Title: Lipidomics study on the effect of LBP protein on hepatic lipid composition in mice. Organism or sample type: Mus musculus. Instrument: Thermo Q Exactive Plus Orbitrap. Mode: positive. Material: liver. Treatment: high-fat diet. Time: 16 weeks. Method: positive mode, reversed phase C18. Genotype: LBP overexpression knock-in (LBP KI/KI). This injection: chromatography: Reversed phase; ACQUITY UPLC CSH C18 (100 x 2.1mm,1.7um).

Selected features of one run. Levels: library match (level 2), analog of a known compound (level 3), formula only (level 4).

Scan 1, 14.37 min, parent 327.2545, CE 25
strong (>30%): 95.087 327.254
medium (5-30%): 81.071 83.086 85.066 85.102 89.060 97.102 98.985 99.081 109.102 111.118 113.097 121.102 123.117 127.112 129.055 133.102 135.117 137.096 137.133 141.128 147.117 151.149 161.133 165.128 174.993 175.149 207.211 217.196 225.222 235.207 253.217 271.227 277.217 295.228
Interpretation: The ion is C19H35O4+. Confidence 0.97.
Annotated peaks: 327.254 C19H35O4+ (precursor) | 235.207 C16H27O+ loss of C3H8O3 | 217.196 C16H25+ loss of C3H10O4 | 175.149 C13H19+ loss of C6H16O4 | 165.128 C11H17O+ loss of C8H18O3 | 161.133 C12H17+ loss of C7H18O4 | 151.149 C11H19+ loss of C8H16O4 | 147.117 C11H15+ loss of C8H20O4 | 141.128 C9H17O+ loss of C10H18O3 | 137.133 C10H17+ loss of C9H18O4 | 137.096 C9H13O+ loss of C10H22O3 | 135.117 C10H15+ loss of C9H20O4 | 133.102 C10H13+ loss of C9H22O4 | 129.055 C6H9O3+ loss of C13H26O | 127.112 C8H15O+ | 123.117 C9H15+ | 121.102 C9H13+ | 113.097 C7H13O+ | 111.118 C8H15+ | 109.102 C8H13+ | 99.081 C6H11O+ | 97.102 C7H13+ | 95.087 C7H11+ | 85.102 C6H13+ | 85.066 C5H9O+ | 83.086 C6H11+ | 81.071 C6H9+

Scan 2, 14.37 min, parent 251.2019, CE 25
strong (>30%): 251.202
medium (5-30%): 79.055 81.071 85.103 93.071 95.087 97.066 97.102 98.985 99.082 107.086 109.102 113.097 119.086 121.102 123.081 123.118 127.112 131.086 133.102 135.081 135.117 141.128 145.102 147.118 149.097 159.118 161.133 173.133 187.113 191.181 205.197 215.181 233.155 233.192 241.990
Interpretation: The ion is C16H27O2+. Confidence 1.00.
Annotated peaks: 251.202 C16H27O2+ (precursor) | 233.192 C16H25O+ loss of H2O | 215.181 C16H23+ loss of 2 H2O | 205.197 C15H25+ loss of CH2O2 | 191.181 C14H23+ loss of C2H4O2 | 173.133 C13H17+ loss of C3H10O2 | 161.133 C12H17+ loss of C4H10O2 | 149.097 C10H13O+ loss of C6H14O | 147.118 C11H15+ loss of C5H12O2 | 141.128 C9H17O+ loss of C7H10O | 135.117 C10H15+ loss of C6H12O2 | 135.081 C9H11O+ loss of C7H16O | 133.102 C10H13+ loss of C6H14O2 | 131.086 C10H11+ loss of C6H16O2 | 127.112 C8H15O+ loss of C8H12O | 123.118 C9H15+ loss of C7H12O2 | 123.081 C8H11O+ loss of C8H16O | 121.102 C9H13+ loss of C7H14O2 | 119.086 C9H11+ loss of C7H16O2 | 113.097 C7H13O+ loss of C9H14O | 109.102 C8H13+ loss of C8H14O2 | 107.086 C8H11+ loss of C8H16O2 | 99.082 C6H11O+ loss of C10H16O | 97.102 C7H13+ loss of C9H14O2 | 97.066 C6H9O+ loss of C10H18O | 95.087 C7H11+ loss of C9H16O2 | 93.071 C7H9+ loss of C9H18O2 | 85.103 C6H13+ loss of C10H14O2 | 81.071 C6H9+ loss of C10H18O2 | 79.055 C6H7+ loss of C10H20O2

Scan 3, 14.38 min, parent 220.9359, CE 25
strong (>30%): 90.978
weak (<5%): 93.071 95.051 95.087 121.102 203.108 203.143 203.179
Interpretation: Unassigned.

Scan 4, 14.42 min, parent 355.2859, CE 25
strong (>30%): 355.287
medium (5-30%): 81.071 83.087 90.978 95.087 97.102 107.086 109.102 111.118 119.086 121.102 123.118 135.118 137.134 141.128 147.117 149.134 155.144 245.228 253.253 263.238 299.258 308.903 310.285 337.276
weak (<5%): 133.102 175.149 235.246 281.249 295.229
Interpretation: The ion is C21H39O4+. Confidence 1.00.
Annotated peaks: 355.287 C21H39O4+ (precursor) | 337.276 C21H37O3+ loss of H2O | 295.229 C18H31O3+ loss of C3H8O | 281.249 C18H33O2+ loss of C3H6O2 | 245.228 C18H29+ loss of C3H10O4 | 175.149 C13H19+ loss of C8H20O4 | 155.144 C10H19O+ | 149.134 C11H17+ | 141.128 C9H17O+ | 137.134 C10H17+ | 135.118 C10H15+ | 133.102 C10H13+ | 123.118 C9H15+ | 121.102 C9H13+ | 119.086 C9H11+ | 111.118 C8H15+ | 109.102 C8H13+ | 107.086 C8H11+ | 97.102 C7H13+ | 95.087 C7H11+ | 83.087 C6H11+ | 81.071 C6H9+

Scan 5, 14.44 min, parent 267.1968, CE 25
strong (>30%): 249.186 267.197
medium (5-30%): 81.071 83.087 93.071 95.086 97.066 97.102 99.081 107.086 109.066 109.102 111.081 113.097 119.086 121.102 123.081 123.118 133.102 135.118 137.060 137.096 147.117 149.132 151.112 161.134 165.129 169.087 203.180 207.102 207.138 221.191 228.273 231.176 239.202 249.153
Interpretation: The ion is C16H27O3+. Confidence 1.00.
Annotated peaks: 267.197 C16H27O3+ (precursor) | 249.186 C16H25O2+ loss of H2O | 239.202 C15H27O2+ loss of CO | 231.176 C16H23O+ loss of 2 H2O | 169.087 C9H13O3+ loss of C7H14 | 165.129 C11H17O+ loss of C5H10O2 | 161.134 C12H17+ loss of C4H10O3 | 147.117 C11H15+ loss of C5H12O3 | 137.060 C8H9O2+ loss of C8H18O | 135.118 C10H15+ loss of C6H12O3 | 133.102 C10H13+ loss of C6H14O3 | 123.118 C9H15+ loss of C7H12O3 | 123.081 C8H11O+ loss of C8H16O2 | 121.102 C9H13+ loss of C7H14O3 | 119.086 C9H11+ loss of C7H16O3 | 113.097 C7H13O+ loss of C9H14O2 | 111.081 C7H11O+ loss of C9H16O2 | 109.102 C8H13+ loss of C8H14O3 | 109.066 C7H9O+ loss of C9H18O2 | 107.086 C8H11+ loss of C8H16O3 | 99.081 C6H11O+ loss of C10H16O2 | 97.102 C7H13+ loss of C9H14O3 | 97.066 C6H9O+ loss of C10H18O2 | 95.086 C7H11+ loss of C9H16O3 | 93.071 C7H9+ loss of C9H18O3 | 83.087 C6H11+ loss of C10H16O3 | 81.071 C6H9+ loss of C10H18O3

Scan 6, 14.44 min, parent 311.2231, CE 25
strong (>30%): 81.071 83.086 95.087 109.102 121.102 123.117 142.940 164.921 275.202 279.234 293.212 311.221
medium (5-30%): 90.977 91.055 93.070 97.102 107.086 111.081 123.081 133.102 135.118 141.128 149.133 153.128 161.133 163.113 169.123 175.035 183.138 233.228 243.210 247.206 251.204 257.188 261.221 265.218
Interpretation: The ion is C18H31O4+. Confidence 0.97.
Annotated peaks: 311.221 C18H31O4+ (precursor) | 293.212 C18H29O3+ loss of H2O | 275.202 C18H27O2+ loss of 2 H2O | 265.218 C17H29O2+ loss of CH2O2 | 233.228 C17H29+ loss of CH2O4 | 169.123 C10H17O2+ loss of C8H14O2 | 163.113 C11H15O+ loss of C7H16O3 | 161.133 C12H17+ loss of C6H14O4 | 149.133 C11H17+ loss of C7H14O4 | 141.128 C9H17O+ loss of C9H14O3 | 135.118 C10H15+ loss of C8H16O4 | 133.102 C10H13+ loss of C8H18O4 | 123.117 C9H15+ loss of C9H16O4 | 123.081 C8H11O+ loss of C10H20O3 | 121.102 C9H13+ loss of C9H18O4 | 111.081 C7H11O+ | 109.102 C8H13+ | 107.086 C8H11+ | 97.102 C7H13+ | 95.087 C7H11+ | 93.070 C7H9+ | 91.055 C7H7+ | 83.086 C6H11+ | 81.071 C6H9+

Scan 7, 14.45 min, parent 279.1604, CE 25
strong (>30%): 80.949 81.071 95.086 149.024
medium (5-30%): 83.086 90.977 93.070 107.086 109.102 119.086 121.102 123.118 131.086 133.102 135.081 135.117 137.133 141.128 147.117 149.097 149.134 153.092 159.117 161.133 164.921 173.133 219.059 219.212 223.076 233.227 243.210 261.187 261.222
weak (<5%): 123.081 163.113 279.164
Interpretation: The ion is C16H23O4+. Confidence 1.00.
Annotated peaks: 279.164 C16H23O4+ (precursor) | 173.133 C13H17+ loss of C3H6O4 | 163.113 C11H15O+ loss of C5H8O3 | 161.133 C12H17+ loss of C4H6O4 | 159.117 C12H15+ loss of C4H8O4 | 153.092 C9H13O2+ loss of C7H10O2 | 149.134 C11H17+ loss of C5H6O4 | 149.097 C10H13O+ loss of C6H10O3 | 149.024 C8H5O3+ loss of C8H18O | 147.117 C11H15+ loss of C5H8O4 | 141.128 C9H17O+ loss of C7H6O3 | 137.133 C10H17+ loss of C6H6O4 | 135.117 C10H15+ loss of C6H8O4 | 135.081 C9H11O+ loss of C7H12O3 | 133.102 C10H13+ loss of C6H10O4 | 131.086 C10H11+ loss of C6H12O4 | 123.118 C9H15+ loss of C7H8O4 | 123.081 C8H11O+ loss of C8H12O3 | 121.102 C9H13+ loss of C7H10O4 | 119.086 C9H11+ loss of C7H12O4 | 109.102 C8H13+ loss of C8H10O4 | 107.086 C8H11+ loss of C8H12O4 | 95.086 C7H11+ loss of C9H12O4 | 93.070 C7H9+ loss of C9H14O4 | 83.086 C6H11+ loss of C10H12O4 | 81.071 C6H9+ loss of C10H14O4

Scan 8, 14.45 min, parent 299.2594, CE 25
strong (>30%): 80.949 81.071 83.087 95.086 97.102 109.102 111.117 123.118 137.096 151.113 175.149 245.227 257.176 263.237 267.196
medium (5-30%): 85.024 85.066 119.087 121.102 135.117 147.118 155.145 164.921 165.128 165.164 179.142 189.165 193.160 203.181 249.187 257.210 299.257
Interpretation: The ion is C18H35O3+. Confidence 1.00.
Annotated peaks: 299.257 C18H35O3+ (precursor) | 203.181 C15H23+ loss of C3H12O3 | 165.164 C12H21+ loss of C6H14O3 | 155.145 C10H19O+ loss of C8H16O2 | 151.113 C10H15O+ loss of C8H20O2 | 147.118 C11H15+ loss of C7H20O3 | 123.118 C9H15+ loss of C9H20O3 | 121.102 C9H13+ loss of C9H22O3 | 119.087 C9H11+ loss of C9H24O3 | 111.117 C8H15+ loss of C10H20O3 | 109.102 C8H13+ loss of C10H22O3 | 97.102 C7H13+ | 95.086 C7H11+ | 85.066 C5H9O+ | 83.087 C6H11+ | 81.071 C6H9+
Structure candidates for C18H34O3 [M+H]+, most likely first: FA 18:1+1O, CCCCCCCCC1OC1CCCCCCCC(=O)O (0.28) | something else (0.72)

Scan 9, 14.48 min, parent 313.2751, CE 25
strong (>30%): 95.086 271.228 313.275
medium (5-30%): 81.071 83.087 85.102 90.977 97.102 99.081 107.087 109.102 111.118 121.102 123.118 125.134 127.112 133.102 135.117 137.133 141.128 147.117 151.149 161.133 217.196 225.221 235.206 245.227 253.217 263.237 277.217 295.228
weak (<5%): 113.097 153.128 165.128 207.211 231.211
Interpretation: The ion is C19H37O3+. Possibly formed in the source. Confidence 0.99.
Annotated peaks: 313.275 C19H37O3+ (precursor) | 271.228 C16H31O3+ loss of C3H6 | 217.196 C16H25+ loss of C3H12O3 | 161.133 C12H17+ loss of C7H20O3 | 153.128 C10H17O+ loss of C9H20O2 | 151.149 C11H19+ loss of C8H18O3 | 147.117 C11H15+ loss of C8H22O3 | 141.128 C9H17O+ loss of C10H20O2 | 137.133 C10H17+ loss of C9H20O3 | 135.117 C10H15+ loss of C9H22O3 | 133.102 C10H13+ loss of C9H24O3 | 127.112 C8H15O+ loss of C11H22O2 | 125.134 C9H17+ loss of C10H20O3 | 123.118 C9H15+ loss of C10H22O3 | 121.102 C9H13+ loss of C10H24O3 | 113.097 C7H13O+ | 111.118 C8H15+ | 109.102 C8H13+ | 107.087 C8H11+ | 99.081 C6H11O+ | 97.102 C7H13+ | 95.086 C7H11+ | 85.102 C6H13+ | 83.087 C6H11+ | 81.071 C6H9+

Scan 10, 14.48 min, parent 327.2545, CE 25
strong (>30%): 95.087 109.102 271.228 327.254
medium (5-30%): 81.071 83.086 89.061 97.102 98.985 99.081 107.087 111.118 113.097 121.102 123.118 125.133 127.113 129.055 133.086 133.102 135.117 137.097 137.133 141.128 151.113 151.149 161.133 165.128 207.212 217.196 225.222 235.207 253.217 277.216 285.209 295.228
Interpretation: The ion is C19H35O4+. Confidence 0.97.
Annotated peaks: 327.254 C19H35O4+ (precursor) | 295.228 C18H31O3+ loss of CH4O | 285.209 C16H29O4+ loss of C3H6 | 271.228 C16H31O3+ loss of C3H4O | 253.217 C16H29O2+ loss of C3H6O2 | 235.207 C16H27O+ loss of C3H8O3 | 217.196 C16H25+ loss of C3H10O4 | 207.212 C15H27+ loss of C4H8O4 | 165.128 C11H17O+ loss of C8H18O3 | 161.133 C12H17+ loss of C7H18O4 | 151.149 C11H19+ loss of C8H16O4 | 151.113 C10H15O+ loss of C9H20O3 | 141.128 C9H17O+ loss of C10H18O3 | 137.133 C10H17+ loss of C9H18O4 | 137.097 C9H13O+ loss of C10H22O3 | 135.117 C10H15+ loss of C9H20O4 | 133.102 C10H13+ loss of C9H22O4 | 129.055 C6H9O3+ loss of C13H26O | 127.113 C8H15O+ | 125.133 C9H17+ | 123.118 C9H15+ | 121.102 C9H13+ | 113.097 C7H13O+ | 111.118 C8H15+ | 109.102 C8H13+ | 107.087 C8H11+ | 99.081 C6H11O+ | 97.102 C7H13+ | 95.087 C7H11+ | 83.086 C6H11+ | 81.071 C6H9+

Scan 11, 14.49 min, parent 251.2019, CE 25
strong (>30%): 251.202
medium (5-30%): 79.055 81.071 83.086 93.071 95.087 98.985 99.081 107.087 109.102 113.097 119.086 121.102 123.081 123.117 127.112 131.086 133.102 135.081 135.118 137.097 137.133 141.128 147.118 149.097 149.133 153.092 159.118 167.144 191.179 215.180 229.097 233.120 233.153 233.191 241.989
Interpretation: The ion is C16H27O2+. Confidence 1.00.
Annotated peaks: 251.202 C16H27O2+ (precursor) | 233.191 C16H25O+ loss of H2O | 167.144 C11H19O+ loss of C5H8O | 153.092 C9H13O2+ loss of C7H14 | 149.133 C11H17+ loss of C5H10O2 | 149.097 C10H13O+ loss of C6H14O | 147.118 C11H15+ loss of C5H12O2 | 141.128 C9H17O+ loss of C7H10O | 137.133 C10H17+ loss of C6H10O2 | 137.097 C9H13O+ loss of C7H14O | 135.118 C10H15+ loss of C6H12O2 | 135.081 C9H11O+ loss of C7H16O | 133.102 C10H13+ loss of C6H14O2 | 131.086 C10H11+ loss of C6H16O2 | 127.112 C8H15O+ loss of C8H12O | 123.117 C9H15+ loss of C7H12O2 | 123.081 C8H11O+ loss of C8H16O | 121.102 C9H13+ loss of C7H14O2 | 119.086 C9H11+ loss of C7H16O2 | 113.097 C7H13O+ loss of C9H14O | 109.102 C8H13+ loss of C8H14O2 | 107.087 C8H11+ loss of C8H16O2 | 99.081 C6H11O+ loss of C10H16O | 95.087 C7H11+ loss of C9H16O2 | 93.071 C7H9+ loss of C9H18O2 | 83.086 C6H11+ loss of C10H16O2 | 81.071 C6H9+ loss of C10H18O2 | 79.055 C6H7+ loss of C10H20O2

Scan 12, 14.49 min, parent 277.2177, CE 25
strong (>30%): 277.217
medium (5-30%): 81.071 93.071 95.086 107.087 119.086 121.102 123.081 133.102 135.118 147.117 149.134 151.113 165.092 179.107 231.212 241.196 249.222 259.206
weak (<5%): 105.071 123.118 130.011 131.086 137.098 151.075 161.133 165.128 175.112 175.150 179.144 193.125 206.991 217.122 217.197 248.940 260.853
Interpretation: The ion is C18H29O2+. Confidence 1.00.
Annotated peaks: 277.217 C18H29O2+ (precursor) | 231.212 C17H27+ loss of CH2O2 | 217.197 C16H25+ loss of C2H4O2 | 193.125 C12H17O2+ loss of C6H12 | 179.144 C12H19O+ loss of C6H10O | 175.150 C13H19+ loss of C5H10O2 | 165.128 C11H17O+ loss of C7H12O | 165.092 C10H13O2+ loss of C8H16 | 161.133 C12H17+ loss of C6H12O2 | 151.113 C10H15O+ loss of C8H14O | 149.134 C11H17+ loss of C7H12O2 | 147.117 C11H15+ loss of C7H14O2 | 137.098 C9H13O+ loss of C9H16O | 135.118 C10H15+ loss of C8H14O2 | 133.102 C10H13+ loss of C8H16O2 | 131.086 C10H11+ loss of C8H18O2 | 123.118 C9H15+ loss of C9H14O2 | 123.081 C8H11O+ loss of C10H18O | 121.102 C9H13+ loss of C9H16O2 | 119.086 C9H11+ loss of C9H18O2 | 107.087 C8H11+ loss of C10H18O2 | 105.071 C8H9+ loss of C10H20O2 | 95.086 C7H11+ loss of C11H18O2 | 93.071 C7H9+ loss of C11H20O2 | 81.071 C6H9+ loss of C12H20O2

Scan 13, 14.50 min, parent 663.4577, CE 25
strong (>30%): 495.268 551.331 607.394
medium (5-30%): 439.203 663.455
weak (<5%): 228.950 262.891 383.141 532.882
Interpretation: C42H63O4P, seen as [M+H]+. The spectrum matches Tris(2,4-di-tert-butylphenyl)phosphate, CC(C)(C)c1ccc(OP(=O)(Oc2ccc(C(C)(C)C)cc2C(C)(C)C)Oc2ccc(C(C)(C)C)cc2C(C)(C)C)c(C(C)(C)C)c1 (MSI level 2).
Annotated peaks: 663.455 C42H64O4P+ (precursor) | 607.394 C38H56O4P+ loss of C4H8 | 551.331 C34H48O4P+ loss of C8H16

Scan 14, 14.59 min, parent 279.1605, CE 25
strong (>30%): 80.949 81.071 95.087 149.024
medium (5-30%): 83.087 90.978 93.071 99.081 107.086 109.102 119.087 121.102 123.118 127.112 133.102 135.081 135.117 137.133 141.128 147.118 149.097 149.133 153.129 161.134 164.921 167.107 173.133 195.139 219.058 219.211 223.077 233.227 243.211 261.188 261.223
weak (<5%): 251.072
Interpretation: The ion is C16H23O4+. Confidence 0.99.
Annotated peaks: 195.139 C12H19O2+ loss of C4H4O2 | 173.133 C13H17+ loss of C3H6O4 | 167.107 C10H15O2+ loss of C6H8O2 | 161.134 C12H17+ loss of C4H6O4 | 153.129 C10H17O+ loss of C6H6O3 | 149.133 C11H17+ loss of C5H6O4 | 149.097 C10H13O+ loss of C6H10O3 | 149.024 C8H5O3+ loss of C8H18O | 147.118 C11H15+ loss of C5H8O4 | 141.128 C9H17O+ loss of C7H6O3 | 137.133 C10H17+ loss of C6H6O4 | 135.117 C10H15+ loss of C6H8O4 | 135.081 C9H11O+ loss of C7H12O3 | 133.102 C10H13+ loss of C6H10O4 | 127.112 C8H15O+ loss of C8H8O3 | 123.118 C9H15+ loss of C7H8O4 | 121.102 C9H13+ loss of C7H10O4 | 119.087 C9H11+ loss of C7H12O4 | 109.102 C8H13+ loss of C8H10O4 | 107.086 C8H11+ loss of C8H12O4 | 99.081 C6H11O+ loss of C10H12O3 | 95.087 C7H11+ loss of C9H12O4 | 93.071 C7H9+ loss of C9H14O4 | 83.087 C6H11+ loss of C10H12O4 | 81.071 C6H9+ loss of C10H14O4

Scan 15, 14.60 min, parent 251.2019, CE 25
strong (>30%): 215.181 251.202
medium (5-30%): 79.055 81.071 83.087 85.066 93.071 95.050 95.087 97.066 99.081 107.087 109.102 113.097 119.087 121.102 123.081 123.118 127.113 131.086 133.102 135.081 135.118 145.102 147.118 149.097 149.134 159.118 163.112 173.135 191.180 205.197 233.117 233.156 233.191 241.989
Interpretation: The ion is C16H27O2+. Confidence 1.00.
Annotated peaks: 251.202 C16H27O2+ (precursor) | 233.191 C16H25O+ loss of H2O | 215.181 C16H23+ loss of 2 H2O | 205.197 C15H25+ loss of CH2O2 | 191.180 C14H23+ loss of C2H4O2 | 173.135 C13H17+ loss of C3H10O2 | 163.112 C11H15O+ loss of C5H12O | 149.134 C11H17+ loss of C5H10O2 | 149.097 C10H13O+ loss of C6H14O | 147.118 C11H15+ loss of C5H12O2 | 135.118 C10H15+ loss of C6H12O2 | 135.081 C9H11O+ loss of C7H16O | 133.102 C10H13+ loss of C6H14O2 | 131.086 C10H11+ loss of C6H16O2 | 127.113 C8H15O+ loss of C8H12O | 123.118 C9H15+ loss of C7H12O2 | 123.081 C8H11O+ loss of C8H16O | 121.102 C9H13+ loss of C7H14O2 | 119.087 C9H11+ loss of C7H16O2 | 113.097 C7H13O+ loss of C9H14O | 109.102 C8H13+ loss of C8H14O2 | 107.087 C8H11+ loss of C8H16O2 | 99.081 C6H11O+ loss of C10H16O | 97.066 C6H9O+ loss of C10H18O | 95.087 C7H11+ loss of C9H16O2 | 95.050 C6H7O+ loss of C10H20O | 93.071 C7H9+ loss of C9H18O2 | 85.066 C5H9O+ loss of C11H18O | 83.087 C6H11+ loss of C10H16O2 | 81.071 C6H9+ loss of C10H18O2 | 79.055 C6H7+ loss of C10H20O2

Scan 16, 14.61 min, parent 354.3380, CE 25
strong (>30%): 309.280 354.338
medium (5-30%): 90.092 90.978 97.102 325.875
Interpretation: C22H44NO2+; most likely C22H43NO2 as [M+H]+. No structure assigned. Confidence 0.98.
Annotated peaks: 354.338 C22H44NO2+ (precursor) | 309.280 C20H37O2+ loss of C2H7N | 97.102 C7H13+ | 90.092 C4H12NO+
Structure candidates for C22H43NO2 [M+H]+, most likely first: 2-(dimethylamino)ethyl (Z)-octadec-9-enoate, CCCCCCCCC=CCCCCCCCC(=O)OCCN(C)C (0.21) | 1-(dimethylamino)ethyl (Z)-octadec-9-enoate, CCCCCCCCC=CCCCCCCCC(=O)OC(C)N(C)C (0.10) | something else (0.69)

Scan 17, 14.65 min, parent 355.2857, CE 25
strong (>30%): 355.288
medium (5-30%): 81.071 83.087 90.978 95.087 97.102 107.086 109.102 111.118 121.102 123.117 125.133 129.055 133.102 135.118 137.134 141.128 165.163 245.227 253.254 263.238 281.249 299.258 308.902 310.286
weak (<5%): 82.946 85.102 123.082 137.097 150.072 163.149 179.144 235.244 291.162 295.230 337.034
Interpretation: The ion is C21H39O4+. Possibly formed in the source. Confidence 1.00.
Annotated peaks: 355.288 C21H39O4+ (precursor) | 295.230 C18H31O3+ loss of C3H8O | 281.249 C18H33O2+ loss of C3H6O2 | 253.254 C17H33O+ loss of C4H6O3 | 235.244 C17H31+ loss of C4H8O4 | 179.144 C12H19O+ loss of C9H20O3 | 163.149 C12H19+ loss of C9H20O4 | 141.128 C9H17O+ | 137.134 C10H17+ | 137.097 C9H13O+ | 135.118 C10H15+ | 133.102 C10H13+ | 129.055 C6H9O3+ | 125.133 C9H17+ | 123.117 C9H15+ | 123.082 C8H11O+ | 121.102 C9H13+ | 111.118 C8H15+ | 109.102 C8H13+ | 107.086 C8H11+ | 97.102 C7H13+ | 95.087 C7H11+ | 85.102 C6H13+ | 83.087 C6H11+ | 81.071 C6H9+

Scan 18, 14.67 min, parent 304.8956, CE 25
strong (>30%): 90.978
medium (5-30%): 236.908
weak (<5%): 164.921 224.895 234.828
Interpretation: No confident match or formula.
